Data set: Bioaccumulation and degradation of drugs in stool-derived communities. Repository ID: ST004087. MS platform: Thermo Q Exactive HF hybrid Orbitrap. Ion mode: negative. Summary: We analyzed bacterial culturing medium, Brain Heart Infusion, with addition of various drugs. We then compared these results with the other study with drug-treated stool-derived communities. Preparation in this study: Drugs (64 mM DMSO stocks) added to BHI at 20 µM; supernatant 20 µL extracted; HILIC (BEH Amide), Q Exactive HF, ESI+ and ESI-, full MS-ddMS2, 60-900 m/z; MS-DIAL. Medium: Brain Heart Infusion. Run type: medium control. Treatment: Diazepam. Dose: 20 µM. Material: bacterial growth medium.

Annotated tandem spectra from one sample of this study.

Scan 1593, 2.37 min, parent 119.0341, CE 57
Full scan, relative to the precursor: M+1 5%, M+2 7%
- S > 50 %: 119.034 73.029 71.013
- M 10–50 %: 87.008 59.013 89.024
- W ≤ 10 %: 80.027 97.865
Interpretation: Ion formula C4H7O4-; adduct and structure open. Estimated probability 0.92.
Fragment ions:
  119.034 = C4H7O4- precursor
  89.024 = C3H5O3-
  87.008 = C3H3O3-
  73.029 = C3H5O2-
  71.013 = C3H3O2-
  59.013 = C2H3O2-

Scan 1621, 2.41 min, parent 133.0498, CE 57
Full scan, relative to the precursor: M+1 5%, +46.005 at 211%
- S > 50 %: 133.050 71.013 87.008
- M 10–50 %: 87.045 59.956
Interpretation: Ion formula C5H9O4-; adduct and structure open. Estimated probability 0.92.
Fragment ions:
  133.050 = C5H9O4- precursor
  87.045 = C4H7O2-
  87.008 = C3H3O3-
  71.013 = C3H3O2-

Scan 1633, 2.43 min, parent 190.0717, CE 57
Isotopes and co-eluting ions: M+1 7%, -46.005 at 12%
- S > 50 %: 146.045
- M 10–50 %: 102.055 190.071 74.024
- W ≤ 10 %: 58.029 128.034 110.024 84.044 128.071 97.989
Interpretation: Ion formula C7H12NO5-; adduct and structure open. Likely class: Carboxylic acids and derivatives. Estimated probability 1.00.
Fragment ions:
  190.071 = C7H12NO5- precursor
  146.045 = C5H8NO4-
  128.034 = C5H6NO3-
  102.055 = C4H8NO2-
  74.024 = C2H4NO2-
  58.029 = C2H4NO-

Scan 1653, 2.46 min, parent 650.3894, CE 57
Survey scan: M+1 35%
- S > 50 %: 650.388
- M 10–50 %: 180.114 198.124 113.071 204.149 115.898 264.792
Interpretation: Unknown.

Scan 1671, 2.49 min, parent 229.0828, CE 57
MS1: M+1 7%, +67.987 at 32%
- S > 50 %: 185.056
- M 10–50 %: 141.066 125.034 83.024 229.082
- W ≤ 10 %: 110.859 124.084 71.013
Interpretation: Ion C9H13N2O5-, likely [M-H]- of C9H14N2O5; structure open. Estimated probability 0.98.
Ranked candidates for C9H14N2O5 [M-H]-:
  CC(O)C1NC(=O)C(CCC(=O)O)NC1=O (in silico), p=0.22
  something else, p=0.78
Fragment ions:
  229.082 = C9H13N2O5- precursor
  185.056 = C7H9N2O4-
  141.066 = C6H9N2O2-
  125.034 = C5H5N2O2-
  83.024 = C3H3N2O-
  71.013 = C3H3O2-

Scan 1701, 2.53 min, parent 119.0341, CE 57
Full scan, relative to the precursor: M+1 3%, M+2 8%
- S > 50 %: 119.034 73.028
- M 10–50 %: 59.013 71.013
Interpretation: Ion formula C4H7O4-; adduct and structure open. Estimated probability 0.92.
Fragment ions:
  119.034 = C4H7O4- precursor
  73.028 = C3H5O2-
  71.013 = C3H3O2-
  59.013 = C2H3O2-

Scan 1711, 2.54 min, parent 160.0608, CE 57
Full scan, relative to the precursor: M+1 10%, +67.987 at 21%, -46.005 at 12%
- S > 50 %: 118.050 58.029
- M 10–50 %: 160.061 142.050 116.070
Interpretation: Ion formula C6H10NO4-; adduct and structure open. Likely class: Carboxylic acids and derivatives. Estimated probability 0.99.
Fragment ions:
  160.061 = C6H10NO4- precursor
  142.050 = C6H8NO3-
  118.050 = C4H8NO3-
  116.070 = C5H10NO2-
  58.029 = C2H4NO-

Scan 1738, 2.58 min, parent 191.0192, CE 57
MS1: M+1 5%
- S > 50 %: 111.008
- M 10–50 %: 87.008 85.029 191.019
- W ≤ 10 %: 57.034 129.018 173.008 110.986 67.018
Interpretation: Citric acid, C6H8O7, [M-H]-, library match (level 2). SMILES O=C(O)CC(O)(CC(=O)O)C(=O)O. Compound class: Carboxylic acids and derivatives.
Fragment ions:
  191.019 = C6H7O7- precursor
  173.008 = C6H5O6-
  129.018 = C5H5O4-
  111.008 = C5H3O3-
  87.008 = C3H3O3-
  85.029 = C4H5O2-
  57.034 = C3H5O-

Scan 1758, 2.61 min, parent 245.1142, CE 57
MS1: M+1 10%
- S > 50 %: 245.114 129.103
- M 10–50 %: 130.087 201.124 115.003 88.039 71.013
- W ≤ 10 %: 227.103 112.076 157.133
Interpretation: Ion formula C10H17N2O5-; adduct and structure open. Likely class: Carboxylic acids and derivatives. Estimated probability 1.00.
Fragment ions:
  245.114 = C10H17N2O5- precursor
  227.103 = C10H15N2O4-
  201.124 = C9H17N2O3-
  130.087 = C6H12NO2-
  129.103 = C6H13N2O-
  115.003 = C4H3O4-
  112.076 = C6H10NO-
  88.039 = C3H6NO2-
  71.013 = C3H3O2-

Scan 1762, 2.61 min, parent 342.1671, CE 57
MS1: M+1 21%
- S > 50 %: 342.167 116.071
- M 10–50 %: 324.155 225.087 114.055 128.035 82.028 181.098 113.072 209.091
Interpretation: Ion formula C15H24N3O6-; adduct and structure open. Likely class: Carboxylic acids and derivatives. Estimated probability 1.00.
Fragment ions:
  342.167 = C15H24N3O6- precursor
  324.155 = C15H22N3O5-
  225.087 = C10H13N2O4-
  209.091 = C10H13N2O3-
  181.098 = C9H13N2O2-
  128.035 = C5H6NO3-
  116.071 = C5H10NO2-
  114.055 = C5H8NO2-
  113.072 = C5H9N2O-
  82.028 = C4H4NO-

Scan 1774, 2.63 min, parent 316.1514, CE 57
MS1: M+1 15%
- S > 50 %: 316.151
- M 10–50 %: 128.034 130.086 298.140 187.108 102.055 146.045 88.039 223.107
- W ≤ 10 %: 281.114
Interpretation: Ion C13H22N3O6-, likely [M-H]- of C13H23N3O6; structure open. Likely class: Polypeptides. Estimated probability 0.97.
Fragment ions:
  316.151 = C13H22N3O6- precursor
  298.140 = C13H20N3O5-
  281.114 = C13H17N2O5-
  223.107 = C11H15N2O3-
  187.108 = C8H15N2O3-
  146.045 = C5H8NO4-
  130.086 = C6H12NO2-
  128.034 = C5H6NO3-
  102.055 = C4H8NO2-
  88.039 = C3H6NO2-

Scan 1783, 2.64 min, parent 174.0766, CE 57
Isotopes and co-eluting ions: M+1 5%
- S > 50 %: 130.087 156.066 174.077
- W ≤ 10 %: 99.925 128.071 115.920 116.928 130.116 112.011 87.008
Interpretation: Ion formula C7H12NO4-; adduct and structure open. Likely class: Carboxylic acids and derivatives. Estimated probability 1.00.
Fragment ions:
  174.077 = C7H12NO4- precursor
  156.066 = C7H10NO3-
  130.087 = C6H12NO2-
  128.071 = C6H10NO2-

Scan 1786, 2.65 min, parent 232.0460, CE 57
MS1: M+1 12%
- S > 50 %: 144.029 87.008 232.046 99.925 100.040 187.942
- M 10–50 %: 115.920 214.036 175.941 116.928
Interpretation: Ion C8H10NO7-, likely [M-H]- of C8H11NO7; structure open. Estimated probability 0.98.
Fragment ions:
  232.046 = C8H10NO7- precursor
  214.036 = C8H8NO6-
  144.029 = C5H6NO4-
  100.040 = C4H6NO2-
  87.008 = C3H3O3-

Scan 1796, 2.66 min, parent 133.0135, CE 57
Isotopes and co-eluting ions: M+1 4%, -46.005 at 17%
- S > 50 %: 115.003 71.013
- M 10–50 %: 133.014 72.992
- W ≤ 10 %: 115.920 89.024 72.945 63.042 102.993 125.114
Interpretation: Ion formula C4H5O5-; adduct and structure open. Estimated probability 1.00.
Fragment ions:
  133.014 = C4H5O5- precursor
  115.003 = C4H3O4-
  89.024 = C3H5O3-
  72.992 = C2HO3-
  71.013 = C3H3O2-

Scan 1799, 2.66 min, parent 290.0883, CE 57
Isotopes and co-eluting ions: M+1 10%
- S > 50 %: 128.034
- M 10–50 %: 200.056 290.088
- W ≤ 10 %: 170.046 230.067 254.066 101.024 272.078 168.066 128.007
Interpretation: Ion C11H16NO8-, likely [M-H]- of C11H17NO8; structure open. Likely class: Carboxylic acids and derivatives. Estimated probability 0.99.
Ranked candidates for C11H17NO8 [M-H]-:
  N-Fructosyl pyroglutamate, O=C(O)C1CCC(=O)N1CC1(O)OC(CO)C(O)C1O, p=0.30
  O=C(O)C1CCC(=O)N1CC1(O)OCC(O)C(O)C1O, p=0.17
  O=C(CN1C(=O)CCC1C(=O)O)C(O)C(O)C(O)CO, p=0.05
  something else, p=0.48
Fragment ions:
  290.088 = C11H16NO8- precursor
  200.056 = C8H10NO5-
  170.046 = C7H8NO4-
  128.034 = C5H6NO3-

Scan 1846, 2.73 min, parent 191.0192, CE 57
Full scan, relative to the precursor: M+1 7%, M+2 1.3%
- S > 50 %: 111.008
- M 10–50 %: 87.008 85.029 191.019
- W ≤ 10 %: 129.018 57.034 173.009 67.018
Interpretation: [M-H]-, C6H8O7, O=C(O)CC(O)(CC(=O)O)C(=O)O, Citric acid [level 2]. Class: Organic acids and derivatives / Carboxylic acids and derivatives.
Fragment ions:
  191.019 = C6H7O7- precursor
  173.009 = C6H5O6-
  129.018 = C5H5O4-
  111.008 = C5H3O3-
  87.008 = C3H3O3-
  85.029 = C4H5O2-
  57.034 = C3H5O-

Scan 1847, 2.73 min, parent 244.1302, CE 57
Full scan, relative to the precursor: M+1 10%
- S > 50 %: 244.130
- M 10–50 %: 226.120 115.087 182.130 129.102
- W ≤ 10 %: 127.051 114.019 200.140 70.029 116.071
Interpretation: Ion formula C10H18N3O4-; adduct and structure open. Likely class: Carboxylic acids and derivatives. Estimated probability 1.00.
Fragment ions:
  244.130 = C10H18N3O4- precursor
  226.120 = C10H16N3O3-
  200.140 = C9H18N3O2-
  182.130 = C9H16N3O-
  129.102 = C6H13N2O-
  127.051 = C5H7N2O2-
  116.071 = C5H10NO2-
  115.087 = C5H11N2O-
  114.019 = C4H4NO3-
  70.029 = C3H4NO-

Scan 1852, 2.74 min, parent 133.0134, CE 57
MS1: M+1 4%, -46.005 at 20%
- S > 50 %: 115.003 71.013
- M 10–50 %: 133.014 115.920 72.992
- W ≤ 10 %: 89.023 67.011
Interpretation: Ion formula C4H5O5-; adduct and structure open. Likely class: Hydroxy acids and derivatives. Estimated probability 1.00.
Fragment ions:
  133.014 = C4H5O5- precursor
  115.003 = C4H3O4-
  89.023 = C3H5O3-
  72.992 = C2HO3-
  71.013 = C3H3O2-

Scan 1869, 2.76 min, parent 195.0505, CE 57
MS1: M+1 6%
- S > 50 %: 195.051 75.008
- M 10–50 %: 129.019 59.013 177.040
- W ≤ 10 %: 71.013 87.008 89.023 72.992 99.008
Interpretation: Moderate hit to Gluconic acid, O=C(O)C(O)C(O)C(O)C(O)CO; C6H12O7 as [M-H]-. The formula is firmer than the structure. Compound class: Organooxygen compounds.
Fragment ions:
  195.051 = C6H11O7- precursor
  177.040 = C6H9O6-
  129.019 = C5H5O4-
  99.008 = C4H3O3-
  89.023 = C3H5O3-
  87.008 = C3H3O3-
  75.008 = C2H3O3-
  72.992 = C2HO3-
  71.013 = C3H3O2-
  59.013 = C2H3O2-

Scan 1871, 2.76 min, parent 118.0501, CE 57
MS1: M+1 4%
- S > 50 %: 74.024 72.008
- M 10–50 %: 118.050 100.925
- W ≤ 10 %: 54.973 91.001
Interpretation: Best structure, with high confidence: threonine, CC(O)C(N)C(=O)O (C4H9NO3, [M-H]-). Likely class: Carboxylic acids and derivatives. Estimated probability 0.93.
Ranked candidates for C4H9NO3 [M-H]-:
  threonine, CC(O)C(N)C(=O)O, p=0.93
  something else, p=0.07
Fragment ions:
  118.050 = C4H8NO3- precursor
  74.024 = C2H4NO2- glycinate
  72.008 = C2H2NO2-
